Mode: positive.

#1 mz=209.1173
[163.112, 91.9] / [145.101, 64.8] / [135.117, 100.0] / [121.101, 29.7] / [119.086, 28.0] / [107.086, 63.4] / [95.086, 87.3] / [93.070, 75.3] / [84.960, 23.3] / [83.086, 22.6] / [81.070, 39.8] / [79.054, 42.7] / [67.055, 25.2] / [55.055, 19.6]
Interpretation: Ion formula C12H17O3+; adduct and structure open. Retention time: 162 s.
Assigned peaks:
55.055 C4H7+
67.055 C5H7+
79.054 C6H7+
81.070 C6H9+
83.086 C6H11+
93.070 C7H9+
95.086 C7H11+
107.086 C8H11+
119.086 C9H11+
121.101 C9H13+
135.117 C10H15+
145.101 C11H13+
163.112 C11H15O+

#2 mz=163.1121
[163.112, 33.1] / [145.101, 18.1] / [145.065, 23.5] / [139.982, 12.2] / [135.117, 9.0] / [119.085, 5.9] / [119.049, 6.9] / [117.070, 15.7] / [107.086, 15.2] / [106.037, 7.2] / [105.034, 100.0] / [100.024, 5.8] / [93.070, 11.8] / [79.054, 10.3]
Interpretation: Ion formula C11H15O+; adduct and structure open. Retention time: 163 s.
Assigned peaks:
79.054 C6H7+
93.070 C7H9+
105.034 C7H5O+
107.086 C8H11+
117.070 C9H9+
119.049 C8H7O+
119.085 C9H11+
135.117 C10H15+
145.101 C11H13+
163.112 C11H15O+ (precursor)

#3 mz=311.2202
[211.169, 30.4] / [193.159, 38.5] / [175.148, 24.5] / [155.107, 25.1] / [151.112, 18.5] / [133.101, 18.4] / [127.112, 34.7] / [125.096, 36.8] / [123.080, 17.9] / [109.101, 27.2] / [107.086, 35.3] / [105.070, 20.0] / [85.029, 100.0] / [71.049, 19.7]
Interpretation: Ion formula C18H31O4+; adduct and structure open. Retention time: 163 s.
Assigned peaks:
71.049 C4H7O+
85.029 C4H5O2+
105.070 C8H9+
107.086 C8H11+
109.101 C8H13+
123.080 C8H11O+
125.096 C8H13O+
127.112 C8H15O+
133.101 C10H13+
151.112 C10H15O+
155.107 C9H15O2+
175.148 C13H19+
193.159 C13H21O+
211.169 C13H23O2+

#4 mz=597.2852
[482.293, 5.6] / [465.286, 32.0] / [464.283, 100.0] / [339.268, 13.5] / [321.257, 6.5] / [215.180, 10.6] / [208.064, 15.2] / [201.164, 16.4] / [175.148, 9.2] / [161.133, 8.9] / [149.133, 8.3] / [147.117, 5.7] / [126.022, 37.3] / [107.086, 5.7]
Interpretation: [M+NH4]+ of C26H45NO9S2: Taurochenodeoxycholic acid 3-sulfate, CC(CCC(=O)NCCS(=O)(=O)O)C1CCC2C3C(O)CC4CC(OS(=O)(=O)O)CCC4(C)C3CCC12C, or an isomer much like it. Likely class: Steroids and steroid derivatives. Retention time: 164 s.
Assigned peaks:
107.086 C8H11+
126.022 C2H8NO3S+
147.117 C11H15+
149.133 C11H17+
161.133 C12H17+
175.148 C13H19+
201.164 C15H21+
208.064 C7H14NO4S+
215.180 C16H23+
339.268 C24H35O+
464.283 C22H42NO9+
Chance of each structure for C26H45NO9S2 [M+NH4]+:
38% Taurochenodeoxycholic acid 3-sulfate, CC(CCC(=O)NCCS(=O)(=O)O)C1CCC2C3C(O)CC4CC(OS(=O)(=O)O)CCC4(C)C3CCC12C
12% Taurochenodeoxycholic acid 7-sulfate, CC(CCC(=O)NCCS(=O)(=O)O)C1CCC2C3C(OS(=O)(=O)O)CC4CC(O)CCC4(C)C3CCC12C
9% taurodeoxycholic acid 3-sulfate, CC(CCC(=O)NCCS(=O)(=O)O)C1CCC2C3CCC4CC(OS(=O)(=O)O)CCC4(C)C3CC(O)C12C
41% something else

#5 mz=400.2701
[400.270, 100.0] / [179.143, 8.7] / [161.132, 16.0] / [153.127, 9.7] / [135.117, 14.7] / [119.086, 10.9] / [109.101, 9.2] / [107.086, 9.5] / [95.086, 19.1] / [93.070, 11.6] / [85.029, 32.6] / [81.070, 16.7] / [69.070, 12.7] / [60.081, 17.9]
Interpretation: CAR 14:2;O2, C21H37NO6, [M+H]+; acylcarnitine by its class-specific fragments. Retention time: 165 s.
Assigned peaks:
60.081 C3H10N+
69.070 C5H9+
81.070 C6H9+
85.029 C4H5O2+
93.070 C7H9+
95.086 C7H11+
107.086 C8H11+
109.101 C8H13+
119.086 C9H11+
135.117 C10H15+
153.127 C10H17O+
161.132 C12H17+
179.143 C12H19O+
400.270 C21H38NO6+ (precursor)

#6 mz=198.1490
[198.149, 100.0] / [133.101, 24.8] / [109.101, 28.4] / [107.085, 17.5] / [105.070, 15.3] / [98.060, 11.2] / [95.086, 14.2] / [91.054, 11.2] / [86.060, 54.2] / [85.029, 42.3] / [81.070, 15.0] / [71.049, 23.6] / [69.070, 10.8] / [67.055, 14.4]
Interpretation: Best ion formula, uncertain: C11H20NO2+. Retention time: 165 s.
Assigned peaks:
67.055 C5H7+
69.070 C5H9+
71.049 C4H7O+
81.070 C6H9+
85.029 C4H5O2+
86.060 C4H8NO+
91.054 C7H7+
95.086 C7H11+
98.060 C5H8NO+
105.070 C8H9+
107.085 C8H11+
109.101 C8H13+
133.101 C10H13+
198.149 C11H20NO2+ (precursor)

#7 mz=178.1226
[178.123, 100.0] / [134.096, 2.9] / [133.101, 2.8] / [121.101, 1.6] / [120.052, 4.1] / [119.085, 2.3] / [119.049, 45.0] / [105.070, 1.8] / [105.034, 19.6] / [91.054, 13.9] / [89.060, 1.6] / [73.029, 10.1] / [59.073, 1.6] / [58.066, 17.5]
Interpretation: Ion formula C11H16NO+; adduct and structure open. Retention time: 165 s.
Assigned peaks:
58.066 C3H8N+
91.054 C7H7+
105.034 C7H5O+
119.049 C8H7O+
119.085 C9H11+
133.101 C10H13+
134.096 C9H12N+
178.123 C11H16NO+ (precursor)
Chance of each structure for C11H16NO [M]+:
16% (2-formylphenyl)methyl-trimethylazanium, C[N+](C)(C)Cc1ccccc1C=O
9% trimethyl(phenacyl)azanium, C[N+](C)(C)CC(=O)c1ccccc1
6% (3-formylphenyl)methyl-trimethylazanium, C[N+](C)(C)Cc1cccc(C=O)c1
69% something else

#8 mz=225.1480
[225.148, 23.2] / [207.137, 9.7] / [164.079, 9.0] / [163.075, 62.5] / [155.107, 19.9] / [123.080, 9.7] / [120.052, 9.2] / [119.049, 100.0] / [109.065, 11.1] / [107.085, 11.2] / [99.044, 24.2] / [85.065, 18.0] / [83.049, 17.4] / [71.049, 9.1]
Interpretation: Ion formula C13H21O3+; adduct and structure open. Retention time: 166 s.
Assigned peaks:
71.049 C4H7O+
83.049 C5H7O+
85.065 C5H9O+
99.044 C5H7O2+
107.085 C8H11+
109.065 C7H9O+
119.049 C8H7O+
123.080 C8H11O+
155.107 C9H15O2+
163.075 C10H11O2+
207.137 C13H19O2+
225.148 C13H21O3+ (precursor)

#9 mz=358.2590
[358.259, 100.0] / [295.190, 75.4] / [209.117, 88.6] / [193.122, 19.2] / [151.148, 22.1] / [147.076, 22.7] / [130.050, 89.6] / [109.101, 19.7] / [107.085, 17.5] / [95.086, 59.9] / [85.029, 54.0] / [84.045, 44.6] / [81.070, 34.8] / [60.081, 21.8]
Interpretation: CAR 12:1;O, C19H35NO5, [M+H]+; acylcarnitine by its class-specific fragments. Retention time: 167 s.
Assigned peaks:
60.081 C3H10N+
81.070 C6H9+
84.045 C4H6NO+
85.029 C4H5O2+
95.086 C7H11+
107.085 C8H11+
109.101 C8H13+
130.050 C5H8NO3+
151.148 C11H19+
193.122 C12H17O2+
295.190 C17H27O4+
358.259 C19H36NO5+ (precursor)

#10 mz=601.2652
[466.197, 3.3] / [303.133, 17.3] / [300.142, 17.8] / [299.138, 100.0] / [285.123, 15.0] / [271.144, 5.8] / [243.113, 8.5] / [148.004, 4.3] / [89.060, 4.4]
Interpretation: Likely formula C33H36N4O7 ([M+H]+, ion C33H37N4O7+). Likely class: Tetrapyrroles and derivatives. Retention time: 168 s.
Assigned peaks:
243.113 C14H15N2O2+
271.144 C16H19N2O2+
285.123 C16H17N2O3+
299.138 C17H19N2O3+
303.133 C16H19N2O4+

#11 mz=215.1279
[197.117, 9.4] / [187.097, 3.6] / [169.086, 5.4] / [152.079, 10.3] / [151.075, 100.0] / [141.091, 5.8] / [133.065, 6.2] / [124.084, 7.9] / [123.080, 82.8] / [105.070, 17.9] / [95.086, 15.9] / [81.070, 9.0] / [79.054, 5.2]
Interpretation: Ion formula C11H19O4+; adduct and structure open. Retention time: 169 s.
Assigned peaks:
79.054 C6H7+
81.070 C6H9+
95.086 C7H11+
105.070 C8H9+
123.080 C8H11O+
133.065 C9H9O+
141.091 C8H13O2+
151.075 C9H11O2+
169.086 C9H13O3+
197.117 C11H17O3+

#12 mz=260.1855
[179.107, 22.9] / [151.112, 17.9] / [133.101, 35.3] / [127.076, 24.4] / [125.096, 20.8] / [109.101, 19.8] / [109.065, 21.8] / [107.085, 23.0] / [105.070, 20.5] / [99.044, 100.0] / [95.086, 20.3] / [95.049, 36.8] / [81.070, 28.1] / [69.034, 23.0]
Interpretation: Likely formula C13H22O4 ([M+NH4]+, ion C13H26NO4+). Retention time: 169 s.
Assigned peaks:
69.034 C4H5O+
81.070 C6H9+
95.049 C6H7O+
95.086 C7H11+
99.044 C5H7O2+
105.070 C8H9+
107.085 C8H11+
109.065 C7H9O+
109.101 C8H13+
125.096 C8H13O+
127.076 C7H11O2+
133.101 C10H13+
151.112 C10H15O+
179.107 C11H15O2+

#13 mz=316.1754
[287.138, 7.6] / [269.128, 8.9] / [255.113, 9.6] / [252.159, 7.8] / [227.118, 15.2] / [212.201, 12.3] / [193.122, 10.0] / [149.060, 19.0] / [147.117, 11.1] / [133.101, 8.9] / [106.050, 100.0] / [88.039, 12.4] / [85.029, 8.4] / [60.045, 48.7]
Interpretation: Likely formula C15H25NO6 ([M+H]+, ion C15H26NO6+). Retention time: 171 s.
Assigned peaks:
60.045 C2H6NO+
85.029 C4H5O2+
88.039 C3H6NO2+
106.050 C3H8NO3+
133.101 C10H13+
147.117 C11H15+
149.060 C9H9O2+
193.122 C12H17O2+
252.159 C14H22NO3+

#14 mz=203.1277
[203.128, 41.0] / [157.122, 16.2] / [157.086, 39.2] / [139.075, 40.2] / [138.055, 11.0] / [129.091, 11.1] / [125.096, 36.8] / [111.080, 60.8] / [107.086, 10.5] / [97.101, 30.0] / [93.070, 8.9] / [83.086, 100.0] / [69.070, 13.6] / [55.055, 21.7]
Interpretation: Likely formula C10H18O4 ([M+H]+, ion C10H19O4+). Retention time: 172 s.
Assigned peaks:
55.055 C4H7+
69.070 C5H9+
83.086 C6H11+
93.070 C7H9+
97.101 C7H13+
107.086 C8H11+
111.080 C7H11O+
125.096 C8H13O+
129.091 C7H13O2+
139.075 C8H11O2+
157.086 C8H13O3+
157.122 C9H17O2+
203.128 C10H19O4+ (precursor)
Chance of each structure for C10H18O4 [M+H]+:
41% 8-ethoxy-8-oxooctanoic acid, CCOC(=O)CCCCCCC(=O)O
5% Sebacic acid, O=C(O)CCCCCCCCC(=O)O
54% something else

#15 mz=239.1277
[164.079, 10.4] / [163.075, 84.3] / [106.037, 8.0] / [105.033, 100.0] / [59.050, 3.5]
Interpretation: Likely formula C13H18O4 ([M+H]+, ion C13H19O4+). Likely class: Benzene and substituted derivatives. Retention time: 172 s.
Assigned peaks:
105.033 C7H5O+
163.075 C10H11O2+

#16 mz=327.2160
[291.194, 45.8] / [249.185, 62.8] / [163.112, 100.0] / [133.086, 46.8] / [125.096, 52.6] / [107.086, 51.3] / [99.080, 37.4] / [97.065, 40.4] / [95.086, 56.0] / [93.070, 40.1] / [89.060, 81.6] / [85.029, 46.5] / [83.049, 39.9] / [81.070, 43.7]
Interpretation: Ion formula C18H31O5+; adduct and structure open. Retention time: 173 s.
Assigned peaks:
81.070 C6H9+
83.049 C5H7O+
85.029 C4H5O2+
93.070 C7H9+
95.086 C7H11+
97.065 C6H9O+
99.080 C6H11O+
107.086 C8H11+
125.096 C8H13O+
163.112 C11H15O+
249.185 C16H25O2+
291.194 C18H27O3+

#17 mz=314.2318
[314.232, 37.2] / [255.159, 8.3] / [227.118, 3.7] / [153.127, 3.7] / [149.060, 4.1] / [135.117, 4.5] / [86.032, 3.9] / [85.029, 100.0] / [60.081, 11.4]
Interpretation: [M+H]+ of CAR 10:1, C17H31NO4 (rule-based lipid annotation). The chain is known only by its carbons and double bonds. Retention time: 175 s.
Assigned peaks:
60.081 C3H10N+
85.029 C4H5O2+
135.117 C10H15+
149.060 C9H9O2+
255.159 C14H23O4+
314.232 C17H32NO4+ (precursor)

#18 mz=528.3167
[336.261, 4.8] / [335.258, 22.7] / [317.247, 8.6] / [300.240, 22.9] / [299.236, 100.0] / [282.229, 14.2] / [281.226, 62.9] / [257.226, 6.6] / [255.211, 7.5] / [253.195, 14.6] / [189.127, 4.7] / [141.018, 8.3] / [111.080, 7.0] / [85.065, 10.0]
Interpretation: Likely formula C27H42O9 ([M+NH4]+, ion C27H46NO9+). Likely class: Steroids and steroid derivatives. Retention time: 175 s.
Assigned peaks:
85.065 C5H9O+
111.080 C7H11O+
141.018 C6H5O4+
189.127 C13H17O+
253.195 C19H25+
255.211 C19H27+
257.226 C19H29+
281.226 C21H29+
299.236 C21H31O+
317.247 C21H33O2+
335.258 C21H35O3+

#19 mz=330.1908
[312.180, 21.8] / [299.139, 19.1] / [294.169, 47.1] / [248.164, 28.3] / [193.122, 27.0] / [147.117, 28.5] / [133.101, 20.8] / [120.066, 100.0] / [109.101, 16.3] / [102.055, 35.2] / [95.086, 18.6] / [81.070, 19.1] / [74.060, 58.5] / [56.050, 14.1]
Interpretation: Likely formula C16H27NO6 ([M+H]+, ion C16H28NO6+). Likely class: Carboxylic acids and derivatives. Retention time: 176 s.
Assigned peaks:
56.050 C3H6N+
74.060 C3H8NO+
81.070 C6H9+
95.086 C7H11+
102.055 C4H8NO2+
109.101 C8H13+
120.066 C4H10NO3+
133.101 C10H13+
147.117 C11H15+
193.122 C12H17O2+
248.164 C15H22NO2+
294.169 C16H24NO4+
312.180 C16H26NO5+

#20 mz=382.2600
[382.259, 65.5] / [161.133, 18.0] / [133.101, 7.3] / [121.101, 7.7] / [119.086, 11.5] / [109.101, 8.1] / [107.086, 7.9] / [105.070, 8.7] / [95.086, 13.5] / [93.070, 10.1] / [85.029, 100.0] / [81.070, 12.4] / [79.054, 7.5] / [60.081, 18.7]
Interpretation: [M+H]+ of CAR 14:3;O, C21H35NO5 (rule-based lipid annotation). Retention time: 177 s.
Assigned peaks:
60.081 C3H10N+
79.054 C6H7+
81.070 C6H9+
85.029 C4H5O2+
93.070 C7H9+
95.086 C7H11+
105.070 C8H9+
107.086 C8H11+
109.101 C8H13+
119.086 C9H11+
121.101 C9H13+
133.101 C10H13+
161.133 C12H17+
382.259 C21H36NO5+ (precursor)

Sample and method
Organism: Homo sapiens
Acquired on: Q Exactive
Study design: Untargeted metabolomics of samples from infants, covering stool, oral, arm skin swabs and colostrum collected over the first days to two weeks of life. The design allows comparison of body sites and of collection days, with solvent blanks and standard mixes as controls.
Extract: ethanol-water (9:1)
Time: day 9
Material: feces
Method: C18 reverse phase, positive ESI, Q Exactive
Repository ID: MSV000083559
